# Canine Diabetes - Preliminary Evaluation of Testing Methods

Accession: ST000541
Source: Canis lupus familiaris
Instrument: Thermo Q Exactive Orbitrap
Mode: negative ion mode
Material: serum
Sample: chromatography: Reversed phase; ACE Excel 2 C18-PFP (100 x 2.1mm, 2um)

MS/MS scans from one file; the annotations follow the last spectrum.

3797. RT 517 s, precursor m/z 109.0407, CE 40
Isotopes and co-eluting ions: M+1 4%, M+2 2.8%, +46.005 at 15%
Major, above 33% of base peak	67.0296 [C3H3N2- loss of C2H2O]
Moderate, 8-33%	109.0408 [precursor] 99.1231 92.0821 82.0295 [C4H4NO- loss of HCN] 80.0629 66.0051
3804. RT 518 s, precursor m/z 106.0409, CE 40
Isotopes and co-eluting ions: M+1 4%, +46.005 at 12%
Major, above 33% of base peak	106.0412 [precursor]
Moderate, 8-33%	65.0139 [C3HN2- loss of C2H3N] 64.0187 [C4H2N- loss of CH2N2]
Minor, below 8%	64.9516
3853. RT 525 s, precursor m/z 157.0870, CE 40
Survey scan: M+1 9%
Major, above 33% of base peak	157.0872 [precursor] 111.0815 [C7H11O- loss of CH2O2]
Moderate, 8-33%	139.0766 [C8H11O2- loss of H2O] 128.9011 113.0971 [C7H13O- loss of CO2] 112.8387 89.0242 [C3H5O3- loss of C5H8] 88.9879
3870. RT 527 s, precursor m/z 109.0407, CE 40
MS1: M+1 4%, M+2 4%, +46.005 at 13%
Major, above 33% of base peak	67.0295 [C3H3N2- loss of C2H2O]
Moderate, 8-33%	109.0408 [precursor] 82.0295 [C4H4NO- loss of HCN] 64.9449
3891. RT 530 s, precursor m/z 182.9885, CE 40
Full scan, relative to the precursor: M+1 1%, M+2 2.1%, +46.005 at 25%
Major, above 33% of base peak	112.9855 [C2F3O2- loss of CHF3] 68.9952 [CF3-]
Moderate, 8-33%	94.9169
3914. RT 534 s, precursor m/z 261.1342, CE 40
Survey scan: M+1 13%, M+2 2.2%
Major, above 33% of base peak	187.0983 [C9H15O4- loss of C3H6O2] 125.0974 [C8H13O-]
Moderate, 8-33%	261.1341 [precursor] 97.0659 [C6H9O-]
Minor, below 8%	166.0274 123.0814 [C8H11O-]
3931. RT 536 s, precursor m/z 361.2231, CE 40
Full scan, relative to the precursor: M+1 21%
Major, above 33% of base peak	361.2237 [precursor] 201.1133 [C10H17O4-]
Moderate, 8-33%	171.1030 [C9H15O3-]
Minor, below 8%	343.2121 [C18H31O6- loss of H2O] 312.0923 273.1719 237.1497 168.7981 97.0659 [C6H9O-] 83.0498 [C5H7O-] 71.0498 [C4H7O-] 57.0338 [C3H5O-]
3953. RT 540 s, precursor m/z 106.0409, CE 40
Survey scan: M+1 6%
Major, above 33% of base peak	106.0413 [precursor]
Moderate, 8-33%	65.0141 [C3HN2- loss of C2H3N]
Minor, below 8%	64.0187 [C4H2N- loss of CH2N2] 58.0436
3997. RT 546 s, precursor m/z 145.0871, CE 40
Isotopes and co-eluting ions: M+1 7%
Major, above 33% of base peak	145.0873 [precursor] 99.0814 [C6H11O- loss of CH2O2]
4039. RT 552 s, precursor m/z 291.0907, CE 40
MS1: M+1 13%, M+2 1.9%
Major, above 33% of base peak	83.0497 [C5H7O-] 80.9649 [HO3S-] 79.9570
Moderate, 8-33%	291.0905 [precursor] 129.0925 [C7H13O2-] 65.0391 [C5H5-] 64.9697 [HO2S-] 63.9617
Minor, below 8%	247.1021 245.0923 193.0536 [C7H13O4S- loss of C5H6O2] 96.9599 [HO4S-] 92.0873 74.0243
4064. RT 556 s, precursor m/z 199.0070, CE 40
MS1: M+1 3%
Major, above 33% of base peak	119.0505 [C8H7O- loss of SO3]
Moderate, 8-33%	199.0077 [precursor] 114.9518
Minor, below 8%	142.9465 79.9570 61.9877
4091. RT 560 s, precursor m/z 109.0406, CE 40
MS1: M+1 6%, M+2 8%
Major, above 33% of base peak	109.0408 [precursor] 67.0295 [C3H3N2- loss of C2H2O]
Moderate, 8-33%	89.0827 85.0979
4124. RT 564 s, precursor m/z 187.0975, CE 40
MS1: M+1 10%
Major, above 33% of base peak	187.0984 [precursor] 169.0873 [C9H13O3- loss of H2O] 125.0975 [C8H13O- loss of CH2O3]
Moderate, 8-33%	123.0817 [C8H11O- loss of CH2O2 + H2O] 86.9366 85.9040 72.9926 [C2HO3-]
4163. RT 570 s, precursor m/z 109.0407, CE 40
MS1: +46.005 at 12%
Major, above 33% of base peak	67.0295 [C3H3N2- loss of C2H2O]
Moderate, 8-33%	96.0558 75.0256 73.9086
4166. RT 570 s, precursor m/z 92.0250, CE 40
Major, above 33% of base peak	92.0250 [precursor] 65.0139 [C3HN2- loss of HCN]
4175. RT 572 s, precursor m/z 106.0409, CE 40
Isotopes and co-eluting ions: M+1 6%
Major, above 33% of base peak	106.0409 [precursor]
Moderate, 8-33%	79.0295 [C4H3N2- loss of HCN] 65.0139 [C3HN2- loss of C2H3N]
Minor, below 8%	92.0706 91.9860
4215. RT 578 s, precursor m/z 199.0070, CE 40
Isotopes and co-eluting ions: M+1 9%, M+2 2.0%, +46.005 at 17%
Major, above 33% of base peak	119.0504 [C8H7O- loss of SO3]
Moderate, 8-33%	199.0076 [precursor] 155.1080 79.9570
4230. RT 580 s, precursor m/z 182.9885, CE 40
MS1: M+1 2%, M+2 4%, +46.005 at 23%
Major, above 33% of base peak	112.9856 [C2F3O2- loss of CHF3] 68.9952 [CF3-]
Moderate, 8-33%	94.9172
4247. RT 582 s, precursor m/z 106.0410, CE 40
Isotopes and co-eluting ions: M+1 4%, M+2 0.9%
Major, above 33% of base peak	106.0409 [precursor]
Moderate, 8-33%	65.0140 [C3HN2- loss of C2H3N]
Minor, below 8%	87.9978 64.0188 [C4H2N- loss of CH2N2]
4262. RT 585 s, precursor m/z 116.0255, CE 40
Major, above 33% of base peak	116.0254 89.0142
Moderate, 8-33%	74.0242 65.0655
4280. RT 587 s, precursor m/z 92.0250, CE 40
Major, above 33% of base peak	92.0252 [precursor] 65.0139 [C3HN2- loss of HCN]
4302. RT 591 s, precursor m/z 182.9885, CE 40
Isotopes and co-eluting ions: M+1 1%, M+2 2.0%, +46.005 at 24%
Major, above 33% of base peak	112.9856 [C2F3O2- loss of CHF3] 68.9952 [CF3-]
Moderate, 8-33%	94.9168
Minor, below 8%	92.0874
4307. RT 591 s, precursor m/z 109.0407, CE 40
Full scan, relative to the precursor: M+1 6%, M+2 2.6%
Major, above 33% of base peak	109.0408 [precursor] 67.0295 [C3H3N2- loss of C2H2O]
Moderate, 8-33%	82.0295 [C4H4NO- loss of HCN] 65.0139 [C3HN2- loss of C2H4O]
Minor, below 8%	92.0815 90.9265 79.0294 [C4H3N2- loss of CH2O] 68.0139 [C3H2NO- loss of C2H3N] 58.0292
4379. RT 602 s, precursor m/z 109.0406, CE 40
Major, above 33% of base peak	109.0406 [precursor] 67.0296 [C3H3N2- loss of C2H2O]
Moderate, 8-33%	82.0293 [C4H4NO- loss of HCN] 65.0139 [C3HN2- loss of C2H4O] 58.0291
4380. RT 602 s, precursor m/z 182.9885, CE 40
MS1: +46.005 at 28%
Major, above 33% of base peak	112.9855 [C2F3O2- loss of CHF3] 68.9952 [CF3-]
Moderate, 8-33%	94.9172
Minor, below 8%	105.0229

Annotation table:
3797 (109.0407): Ion C5H5N2O-, likely [M-H]- of C5H6N2O; structure open.
Structure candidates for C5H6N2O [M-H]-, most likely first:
  N-[(Z)-2-cyanoethenyl]acetamide, CC(=O)NC=CC#N (0.43)
  N-(1-cyanoethenyl)acetamide, C=C(C#N)NC(C)=O (0.08)
  other (0.49)
3804 (106.0409): Ion C5H4N3-, likely [M-H]- of C5H5N3; structure open.
Structure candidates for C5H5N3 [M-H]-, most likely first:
  5H-imidazo[1,2-b]pyrazole, c1cn2[nH]ccc2n1 (0.14)
  other (0.86)
3853 (157.0870): Ion formula C8H13O3-; adduct and structure open.
3870 (109.0407): Ion C5H5N2O-, likely [M-H]- of C5H6N2O; structure open.
Structure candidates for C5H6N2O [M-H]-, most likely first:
  N-[(Z)-2-cyanoethenyl]acetamide, CC(=O)NC=CC#N (0.43)
  N-(1-cyanoethenyl)acetamide, C=C(C#N)NC(C)=O (0.08)
  other (0.49)
3891 (182.9885): Ion formula C3HF6O2-; adduct and structure open. Likely class: Organooxygen compounds.
3914 (261.1342): Ion formula C12H21O6-; adduct and structure open. Likely class: Hydroxy acids and derivatives.
3931 (361.2231): Ion C18H33O7-, likely [M-H]- of C18H34O7; structure open.
3953 (106.0409): Ion C5H4N3-, likely [M-H]- of C5H5N3; structure open.
3997 (145.0871): Ion formula C7H13O3-; adduct and structure open.
4039 (291.0907): Ion C12H19O6S-, likely [M-H]- of C12H20O6S; structure open.
4064 (199.0070): Ion C8H7O4S-, likely [M-H]- of C8H8O4S; structure open. Likely class: Organic sulfuric acids and derivatives.
Structure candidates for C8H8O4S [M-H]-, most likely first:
  (3-ethenylphenyl)oxidanesulfonic acid, C=Cc1cccc(OS(=O)(=O)O)c1 (0.19)
  4-vinylphenol sulfate, C=Cc1ccc(OS(=O)(=O)O)cc1 (0.10)
  2-phenylethenyl hydrogen sulfate, O=S(=O)(O)OC=Cc1ccccc1 (0.04)
  other (0.67)
4091 (109.0406): Ion C5H5N2O-, likely [M-H]- of C5H6N2O; structure open.
Structure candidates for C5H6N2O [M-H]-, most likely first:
  1-Acetylimidazole, CC(=O)n1ccnc1 (0.36)
  other (0.64)
4124 (187.0975): Ion C9H15O4-, likely [M-H]- of C9H16O4; structure open.
Structure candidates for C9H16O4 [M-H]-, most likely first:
  CCCCCC(=O)CC(O)C(=O)O (in silico) (0.15)
  Azelaic acid, O=C(O)CCCCCCCC(=O)O (0.12)
  other (0.73)
4163 (109.0407): Ion C5H5N2O-, likely [M-H]- of C5H6N2O; structure open.
Structure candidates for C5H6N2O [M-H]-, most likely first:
  1-Acetylimidazole, CC(=O)n1ccnc1 (0.36)
  other (0.64)
4166 (92.0250): Ion C4H2N3-, likely [M-H]- of C4H3N3; structure open. Likely class: Organonitrogen compounds.
Structure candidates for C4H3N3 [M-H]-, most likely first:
  2-(aminomethylidene)propanedinitrile, N#CC(C#N)=CN (0.29)
  2-aminobut-2-enedinitrile, N#CC=C(N)C#N (0.05)
  1H-pyrazole-4-carbonitrile, N#Cc1cn[nH]c1 (0.04)
  other (0.62)
4175 (106.0409): Ion C5H4N3-, likely [M-H]- of C5H5N3; structure open.
4215 (199.0070): Ion C8H7O4S-, likely [M-H]- of C8H8O4S; structure open. Likely class: Organic sulfuric acids and derivatives.
Structure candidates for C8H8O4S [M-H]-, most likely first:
  (3-ethenylphenyl)oxidanesulfonic acid, C=Cc1cccc(OS(=O)(=O)O)c1 (0.19)
  4-vinylphenol sulfate, C=Cc1ccc(OS(=O)(=O)O)cc1 (0.10)
  2-phenylethenyl hydrogen sulfate, O=S(=O)(O)OC=Cc1ccccc1 (0.04)
  other (0.67)
4230 (182.9885): Ion formula C3HF6O2-; adduct and structure open. Likely class: Organooxygen compounds.
4247 (106.0410): Ion C5H4N3-, likely [M-H]- of C5H5N3; structure open.
4262 (116.0255): Ion C6H2N3-, likely [M-H]- of C6H3N3; structure open.
Structure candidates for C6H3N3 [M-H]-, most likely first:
  prop-2-ene-1,1,3-tricarbonitrile, N#CC=CC(C#N)C#N (0.05)
  1H-pyrrole-3,4-dicarbonitrile, N#Cc1c[nH]cc1C#N (0.04)
  prop-1-ene-1,1,2-tricarbonitrile, CC(C#N)=C(C#N)C#N (0.03)
  other (0.88)
4280 (92.0250): Ion C4H2N3-, likely [M-H]- of C4H3N3; structure open. Likely class: Organonitrogen compounds.
Structure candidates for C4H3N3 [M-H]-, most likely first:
  2-(aminomethylidene)propanedinitrile, N#CC(C#N)=CN (0.29)
  2-aminobut-2-enedinitrile, N#CC=C(N)C#N (0.05)
  1H-pyrazole-4-carbonitrile, N#Cc1cn[nH]c1 (0.04)
  other (0.62)
4302 (182.9885): Ion formula C3HF6O2-; adduct and structure open. Likely class: Organooxygen compounds.
4307 (109.0407): Ion C5H5N2O-, likely [M-H]- of C5H6N2O; structure open.
Structure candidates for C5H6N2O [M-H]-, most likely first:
  N-[(Z)-2-cyanoethenyl]acetamide, CC(=O)NC=CC#N (0.43)
  N-(1-cyanoethenyl)acetamide, C=C(C#N)NC(C)=O (0.08)
  other (0.49)
4379 (109.0406): Ion C5H5N2O-, likely [M-H]- of C5H6N2O; structure open.
Structure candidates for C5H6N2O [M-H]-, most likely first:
  N-[(Z)-2-cyanoethenyl]acetamide, CC(=O)NC=CC#N (0.43)
  N-(1-cyanoethenyl)acetamide, C=C(C#N)NC(C)=O (0.08)
  other (0.49)
4380 (182.9885): Ion formula C3HF6O2-; adduct and structure open. Likely class: Organooxygen compounds.
